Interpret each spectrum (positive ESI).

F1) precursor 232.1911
m/z 88.076; RelativeIntensity 100; annotation C4H10NO+
m/z 106.086; RelativeIntensity 30; annotation C4H12NO2+
m/z 109.101; RelativeIntensity 1
m/z 127.112; RelativeIntensity 2
m/z 171.138; RelativeIntensity 68; annotation C10H19O2+
m/z 214.180; RelativeIntensity 1
m/z 232.191; RelativeIntensity 26; annotation precursor
Result: Likely formula C12H25NO3 ([M+H]+, ion C12H26NO3+). Class: Fatty Acyls. RT = 390 s.
Candidates for C12H25NO3 [M+H]+, with the chance of each: N,N-bis(2-hydroxyethyl)octanamide, CCCCCCCC(=O)N(CCO)CCO (41%) | 2-(2-hydroxyethylamino)ethyl octanoate, CCCCCCCC(=O)OCCNCCO (20%) | not listed (39%)

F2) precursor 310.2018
m/z 79.055; RelativeIntensity 5; annotation C6H7+
m/z 81.070; RelativeIntensity 5; annotation C6H9+
m/z 83.086; RelativeIntensity 7; annotation C6H11+
m/z 85.029; RelativeIntensity 100; annotation C4H5O2+
m/z 89.060; RelativeIntensity 7
m/z 93.070; RelativeIntensity 6; annotation C7H9+
m/z 111.081; RelativeIntensity 7; annotation C7H11O+
m/z 115.076; RelativeIntensity 5; annotation C6H11O2+
m/z 117.055; RelativeIntensity 5; annotation C5H9O3+
m/z 121.065; RelativeIntensity 5; annotation C8H9O+
m/z 121.101; RelativeIntensity 11; annotation C9H13+
m/z 131.071; RelativeIntensity 11; annotation C6H11O3+
m/z 133.086; RelativeIntensity 9
m/z 143.107; RelativeIntensity 12; annotation C8H15O2+
m/z 145.086; RelativeIntensity 10; annotation C7H13O3+
m/z 149.096; RelativeIntensity 7; annotation C10H13O+
m/z 157.050; RelativeIntensity 4; annotation C7H9O4+
m/z 215.107; RelativeIntensity 4
m/z 251.128; RelativeIntensity 8; annotation C14H19O4+
m/z 275.130; RelativeIntensity 4
m/z 278.118; RelativeIntensity 4
m/z 310.203; RelativeIntensity 37; annotation precursor
Result: Lipid: CAR 10:3 (C17H27NO4, [M+H]+). RT = 392 s

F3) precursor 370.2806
m/z 83.086; RelativeIntensity 10; annotation C6H11+
m/z 84.081; RelativeIntensity 5
m/z 87.044; RelativeIntensity 5; annotation C4H7O2+
m/z 89.060; RelativeIntensity 100; annotation C4H9O2+
m/z 99.044; RelativeIntensity 12; annotation C5H7O2+
m/z 100.047; RelativeIntensity 3
m/z 101.096; RelativeIntensity 35; annotation C6H13O+
m/z 103.075; RelativeIntensity 7; annotation C5H11O2+
m/z 107.071; RelativeIntensity 3
m/z 117.091; RelativeIntensity 8; annotation C6H13O2+
m/z 131.107; RelativeIntensity 4
m/z 133.086; RelativeIntensity 14
m/z 145.123; RelativeIntensity 37; annotation C8H17O2+
m/z 147.102; RelativeIntensity 6; annotation C7H15O3+
m/z 166.053; RelativeIntensity 4
m/z 177.113; RelativeIntensity 6; annotation C8H17O4+
m/z 184.064; RelativeIntensity 20
m/z 189.149; RelativeIntensity 24; annotation C10H21O3+
m/z 251.186; RelativeIntensity 5; annotation C12H27O5+
m/z 258.102; RelativeIntensity 3
m/z 295.213; RelativeIntensity 3
m/z 353.254; RelativeIntensity 17; annotation C17H37O7+
Result: Likely formula C17H36O7 ([M+NH4]+, ion C17H40NO7+). Class: Organooxygen compounds. RT = 395 s

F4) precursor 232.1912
m/z 88.076; RelativeIntensity 100; annotation C4H10NO+
m/z 95.086; RelativeIntensity 2
m/z 106.086; RelativeIntensity 62; annotation C4H12NO2+
m/z 109.101; RelativeIntensity 4; annotation C8H13+
m/z 127.112; RelativeIntensity 3
m/z 137.096; RelativeIntensity 7; annotation C9H13O+
m/z 139.076; RelativeIntensity 4
m/z 140.079; RelativeIntensity 12
m/z 155.107; RelativeIntensity 2
m/z 165.091; RelativeIntensity 8
m/z 169.123; RelativeIntensity 6; annotation C10H17O2+
m/z 170.154; RelativeIntensity 10; annotation C10H20NO+
m/z 171.138; RelativeIntensity 63; annotation C10H19O2+
m/z 172.075; RelativeIntensity 2
m/z 172.106; RelativeIntensity 4
m/z 191.070; RelativeIntensity 3
m/z 197.117; RelativeIntensity 3
m/z 201.112; RelativeIntensity 3
m/z 214.181; RelativeIntensity 3
m/z 214.244; RelativeIntensity 2
m/z 215.128; RelativeIntensity 2
m/z 232.191; RelativeIntensity 25; annotation precursor
Result: Likely formula C12H25NO3 ([M+H]+, ion C12H26NO3+). Class: Fatty Acyls. RT = 396 s.
Candidates for C12H25NO3 [M+H]+, with the chance of each: N,N-bis(2-hydroxyethyl)octanamide, CCCCCCCC(=O)N(CCO)CCO (41%) | 2-(2-hydroxyethylamino)ethyl octanoate, CCCCCCCC(=O)OCCNCCO (20%) | not listed (39%)

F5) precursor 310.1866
m/z 79.054; RelativeIntensity 1
m/z 85.029; RelativeIntensity 27; annotation C4H5O2+
m/z 85.065; RelativeIntensity 2
m/z 87.044; RelativeIntensity 11; annotation C4H7O2+
m/z 93.070; RelativeIntensity 2
m/z 111.044; RelativeIntensity 1
m/z 115.075; RelativeIntensity 1
m/z 117.055; RelativeIntensity 5; annotation C5H9O3+
m/z 121.101; RelativeIntensity 3
m/z 127.075; RelativeIntensity 13; annotation C7H11O2+
m/z 131.070; RelativeIntensity 36; annotation C6H11O3+
m/z 145.086; RelativeIntensity 100; annotation C7H13O3+
m/z 149.096; RelativeIntensity 2
m/z 161.081; RelativeIntensity 2
m/z 187.097; RelativeIntensity 2
m/z 251.128; RelativeIntensity 2
m/z 293.161; RelativeIntensity 2
Result: Likely formula C13H24O7 ([M+NH4]+, ion C13H28NO7+). RT = 398 s.
Candidates for C13H24O7 [M+NH4]+, with the chance of each: COC1CC(OC2C(O)CC(O)OC2C)OC(C)C1O (23%) | COC1CC(O)OC(C)C1OC1CC(O)C(O)C(C)O1 (in silico) (4%) | COC1CC(O)C(OC2CC(O)C(O)C(C)O2)C(C)O1 (in silico) (3%) | not listed (70%)

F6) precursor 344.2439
m/z 81.070; RelativeIntensity 3
m/z 84.081; RelativeIntensity 15; annotation C5H10N+
m/z 89.060; RelativeIntensity 3
m/z 93.070; RelativeIntensity 2
m/z 95.086; RelativeIntensity 2
m/z 99.044; RelativeIntensity 22; annotation C5H7O2+
m/z 100.076; RelativeIntensity 3
m/z 109.065; RelativeIntensity 2
m/z 112.076; RelativeIntensity 24; annotation C6H10NO+
m/z 115.076; RelativeIntensity 40; annotation C6H11O2+
m/z 126.092; RelativeIntensity 3
m/z 137.060; RelativeIntensity 2
m/z 144.066; RelativeIntensity 2
m/z 144.102; RelativeIntensity 100; annotation C7H14NO2+
m/z 249.113; RelativeIntensity 2
m/z 277.145; RelativeIntensity 2
m/z 280.191; RelativeIntensity 3
m/z 295.119; RelativeIntensity 2
m/z 309.134; RelativeIntensity 2
m/z 309.171; RelativeIntensity 2
m/z 326.236; RelativeIntensity 4
m/z 344.245; RelativeIntensity 61; annotation precursor
Result: Composition C18H34NO5+; not identified further. RT = 400 s

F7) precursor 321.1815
m/z 95.086; RelativeIntensity 4; annotation C7H11+
m/z 97.065; RelativeIntensity 18; annotation C6H9O+
m/z 108.044; RelativeIntensity 16; annotation C6H6NO+
m/z 122.060; RelativeIntensity 42; annotation C7H8NO+
m/z 124.076; RelativeIntensity 3
m/z 136.076; RelativeIntensity 5; annotation C8H10NO+
m/z 138.091; RelativeIntensity 40; annotation C8H12NO+
m/z 140.107; RelativeIntensity 21; annotation C8H14NO+
m/z 150.055; RelativeIntensity 77; annotation C8H8NO2+
m/z 152.071; RelativeIntensity 10; annotation C8H10NO2+
m/z 164.071; RelativeIntensity 27; annotation C9H10NO2+
m/z 174.091; RelativeIntensity 6; annotation C11H12NO+
m/z 202.122; RelativeIntensity 6; annotation C13H16NO+
m/z 216.102; RelativeIntensity 5; annotation C13H14NO2+
m/z 216.138; RelativeIntensity 4; annotation C14H18NO+
m/z 230.118; RelativeIntensity 20; annotation C14H16NO2+
m/z 244.133; RelativeIntensity 21; annotation C15H18NO2+
m/z 272.128; RelativeIntensity 58; annotation C16H18NO3+
m/z 289.155; RelativeIntensity 100; annotation C16H21N2O3+
m/z 303.170; RelativeIntensity 3
m/z 304.154; RelativeIntensity 21; annotation C17H22NO4+
m/z 321.181; RelativeIntensity 16; annotation precursor
Result: Likely formula C17H24N2O4 ([M+H]+, ion C17H25N2O4+). RT = 401 s

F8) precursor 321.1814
m/z 95.086; RelativeIntensity 4; annotation C7H11+
m/z 97.065; RelativeIntensity 17; annotation C6H9O+
m/z 108.044; RelativeIntensity 14; annotation C6H6NO+
m/z 122.060; RelativeIntensity 38; annotation C7H8NO+
m/z 124.076; RelativeIntensity 4
m/z 136.076; RelativeIntensity 5; annotation C8H10NO+
m/z 138.091; RelativeIntensity 45; annotation C8H12NO+
m/z 140.107; RelativeIntensity 20; annotation C8H14NO+
m/z 150.055; RelativeIntensity 71; annotation C8H8NO2+
m/z 152.071; RelativeIntensity 11; annotation C8H10NO2+
m/z 160.076; RelativeIntensity 5; annotation C10H10NO+
m/z 164.071; RelativeIntensity 24; annotation C9H10NO2+
m/z 202.123; RelativeIntensity 5; annotation C13H16NO+
m/z 216.103; RelativeIntensity 3
m/z 216.138; RelativeIntensity 3
m/z 230.118; RelativeIntensity 11; annotation C14H16NO2+
m/z 244.097; RelativeIntensity 3
m/z 244.134; RelativeIntensity 13; annotation C15H18NO2+
m/z 272.128; RelativeIntensity 36; annotation C16H18NO3+
m/z 289.155; RelativeIntensity 100; annotation C16H21N2O3+
m/z 304.155; RelativeIntensity 11; annotation C17H22NO4+
m/z 321.181; RelativeIntensity 17; annotation precursor
Result: Likely formula C17H24N2O4 ([M+H]+, ion C17H25N2O4+). RT = 407 s

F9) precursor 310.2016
m/z 79.054; RelativeIntensity 4; annotation C6H7+
m/z 81.070; RelativeIntensity 2
m/z 83.086; RelativeIntensity 3
m/z 85.029; RelativeIntensity 100; annotation C4H5O2+
m/z 89.060; RelativeIntensity 7
m/z 93.070; RelativeIntensity 7; annotation C7H9+
m/z 107.049; RelativeIntensity 3
m/z 107.086; RelativeIntensity 2
m/z 111.044; RelativeIntensity 1
m/z 121.101; RelativeIntensity 11; annotation C9H13+
m/z 131.086; RelativeIntensity 2
m/z 133.086; RelativeIntensity 8
m/z 143.107; RelativeIntensity 5; annotation C8H15O2+
m/z 144.102; RelativeIntensity 3
m/z 145.086; RelativeIntensity 2
m/z 149.096; RelativeIntensity 5; annotation C10H13O+
m/z 155.107; RelativeIntensity 2
m/z 251.128; RelativeIntensity 6; annotation C14H19O4+
m/z 261.170; RelativeIntensity 4
m/z 278.140; RelativeIntensity 2
m/z 292.203; RelativeIntensity 1
m/z 310.202; RelativeIntensity 35; annotation precursor
Result: Level 3: CAR 10:3 | C17H27NO4 | [M+H]+. RT = 408 s

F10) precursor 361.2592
m/z 81.070; RelativeIntensity 49; annotation C6H9+
m/z 83.086; RelativeIntensity 29; annotation C6H11+
m/z 93.070; RelativeIntensity 31; annotation C7H9+
m/z 95.049; RelativeIntensity 24; annotation C6H7O+
m/z 95.086; RelativeIntensity 42; annotation C7H11+
m/z 105.070; RelativeIntensity 24; annotation C8H9+
m/z 107.086; RelativeIntensity 40; annotation C8H11+
m/z 109.101; RelativeIntensity 33; annotation C8H13+
m/z 119.086; RelativeIntensity 24; annotation C9H11+
m/z 121.101; RelativeIntensity 44; annotation C9H13+
m/z 125.096; RelativeIntensity 100; annotation C8H13O+
m/z 133.101; RelativeIntensity 29
m/z 145.102; RelativeIntensity 31; annotation C11H13+
m/z 147.117; RelativeIntensity 34; annotation C11H15+
m/z 149.097; RelativeIntensity 34; annotation C10H13O+
m/z 159.117; RelativeIntensity 23; annotation C12H15+
m/z 165.128; RelativeIntensity 26; annotation C11H17O+
m/z 275.201; RelativeIntensity 90; annotation C18H27O2+
m/z 293.212; RelativeIntensity 28; annotation C18H29O3+
m/z 301.154; RelativeIntensity 28
m/z 307.228; RelativeIntensity 51; annotation C19H31O3+
m/z 329.149; RelativeIntensity 27
Result: Likely formula C19H36O6 ([M+H]+, ion C19H37O6+). Class: Fatty Acyls. RT = 413 s

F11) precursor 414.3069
m/z 87.044; RelativeIntensity 8; annotation C4H7O2+
m/z 89.060; RelativeIntensity 100; annotation C4H9O2+
m/z 95.086; RelativeIntensity 3
m/z 97.101; RelativeIntensity 3
m/z 99.044; RelativeIntensity 3
m/z 101.060; RelativeIntensity 3
m/z 103.076; RelativeIntensity 9; annotation C5H11O2+
m/z 115.076; RelativeIntensity 4; annotation C6H11O2+
m/z 115.112; RelativeIntensity 30; annotation C7H15O+
m/z 119.086; RelativeIntensity 3
m/z 131.071; RelativeIntensity 6; annotation C6H11O3+
m/z 133.086; RelativeIntensity 72
m/z 159.138; RelativeIntensity 14; annotation C9H19O2+
m/z 177.113; RelativeIntensity 39; annotation C8H17O4+
m/z 195.123; RelativeIntensity 3
m/z 221.138; RelativeIntensity 3
m/z 239.149; RelativeIntensity 3
m/z 243.077; RelativeIntensity 3
m/z 283.176; RelativeIntensity 36; annotation C12H27O7+
m/z 301.143; RelativeIntensity 2
m/z 347.150; RelativeIntensity 3
m/z 397.280; RelativeIntensity 18; annotation C19H41O8+
Result: Likely formula C19H40O8 ([M+NH4]+, ion C19H44NO8+). Class: Organooxygen compounds. RT = 416 s.
Candidates for C19H40O8 [M+NH4]+, with the chance of each: CCCCOCC(C)OCCOCCOCCOCCOCCOCCO (in silico) (9%) | CCCCOCCCOCCOCCOCCOCCOCCOCCO (in silico) (7%) | not listed (84%)

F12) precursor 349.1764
m/z 138.091; RelativeIntensity 3
m/z 148.039; RelativeIntensity 2
m/z 174.092; RelativeIntensity 1
m/z 175.099; RelativeIntensity 1
m/z 191.118; RelativeIntensity 2
m/z 212.107; RelativeIntensity 3
m/z 214.124; RelativeIntensity 2
m/z 228.087; RelativeIntensity 2
m/z 229.134; RelativeIntensity 9; annotation C14H17N2O+
m/z 240.102; RelativeIntensity 5; annotation C15H14NO2+
m/z 242.103; RelativeIntensity 1
m/z 243.113; RelativeIntensity 11; annotation C14H15N2O2+
m/z 257.129; RelativeIntensity 95; annotation C15H17N2O2+
m/z 285.124; RelativeIntensity 100; annotation C16H17N2O3+
m/z 317.150; RelativeIntensity 42; annotation C17H21N2O4+
Result: Likely formula C18H24N2O5 ([M+H]+, ion C18H25N2O5+). RT = 417 s

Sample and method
Source given for the study: environmental samples
MS platform: Q Exactive
Study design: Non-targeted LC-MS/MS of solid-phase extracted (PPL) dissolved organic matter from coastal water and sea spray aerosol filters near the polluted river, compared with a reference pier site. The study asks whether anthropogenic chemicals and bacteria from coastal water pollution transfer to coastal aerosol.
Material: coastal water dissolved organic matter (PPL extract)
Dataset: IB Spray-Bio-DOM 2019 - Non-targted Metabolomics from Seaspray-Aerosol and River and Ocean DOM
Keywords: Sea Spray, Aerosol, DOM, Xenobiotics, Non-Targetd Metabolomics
